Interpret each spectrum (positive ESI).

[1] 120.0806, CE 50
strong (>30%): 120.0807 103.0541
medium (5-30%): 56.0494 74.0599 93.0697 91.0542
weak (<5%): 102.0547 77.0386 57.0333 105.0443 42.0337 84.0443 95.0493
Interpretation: The ion is C8H10N+. May be an in-source fragment. (p = 1.00). Observed at 1.2 min.
Peak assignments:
56.0494 = C3H6N+ (loss of C5H4)
77.0386 = C6H5+ (loss of C2H5N)
91.0542 = C7H7+ (loss of CH3N)
93.0697 = C7H9+ (loss of HCN)
103.0541 = C8H7+ (loss of NH3)
120.0807 = precursor

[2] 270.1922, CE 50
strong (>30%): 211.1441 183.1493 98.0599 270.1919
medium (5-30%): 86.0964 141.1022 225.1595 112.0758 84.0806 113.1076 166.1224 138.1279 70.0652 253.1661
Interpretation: Likely formula C12H23N5O2 ([M+H]+, ion C12H24N5O2+). Class: Carboxylic acids and derivatives. (p = 0.97). Observed at 1.2 min.
Peak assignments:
70.0652 = C4H8N+
84.0806 = C5H10N+
86.0964 = C5H12N+
98.0599 = C5H8NO+
112.0758 = C6H10NO+
113.1076 = C6H13N2+
138.1279 = C9H16N+
141.1022 = C7H13N2O+
166.1224 = C10H16NO+
183.1493 = C10H19N2O+ (loss of C2H5N3O)
211.1441 = C11H19N2O2+ (loss of CH5N3)
253.1661 = C12H21N4O2+ (loss of NH3)
270.1919 = precursor
Ranked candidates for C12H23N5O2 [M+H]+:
cyclo(L-Leu-Arg), CC(C)CC1NC(=O)C(CCCNC(=N)N)NC1=O, p=44%
CCC(C)C1NC(=O)C(CCCNC(=N)N)NC1=O (in silico), p=7%
not listed, p=49%

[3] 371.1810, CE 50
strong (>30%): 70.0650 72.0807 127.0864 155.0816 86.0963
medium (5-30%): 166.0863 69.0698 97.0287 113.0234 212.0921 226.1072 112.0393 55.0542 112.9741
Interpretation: Tentative composition C17H27N2O7+. (p = 0.57). Observed at 1.2 min.
Peak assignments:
55.0542 = C4H7+
69.0698 = C5H9+
70.0650 = C4H8N+
72.0807 = C4H10N+
86.0963 = C5H12N+
97.0287 = C5H5O2+
112.0393 = C5H6NO2+
113.0234 = C5H5O3+
127.0864 = C6H11N2O+
155.0816 = C7H11N2O2+
166.0863 = C9H12NO2+
212.0921 = C10H14NO4+
226.1072 = C11H16NO4+

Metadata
Source: Escherichia coli
Mass spectrometer: Thermo Orbitrap Exploris 240
Sample metadata: strain: clinical isolate; material: culture supernatant; dose: 4x MIC; time: 2 h
Data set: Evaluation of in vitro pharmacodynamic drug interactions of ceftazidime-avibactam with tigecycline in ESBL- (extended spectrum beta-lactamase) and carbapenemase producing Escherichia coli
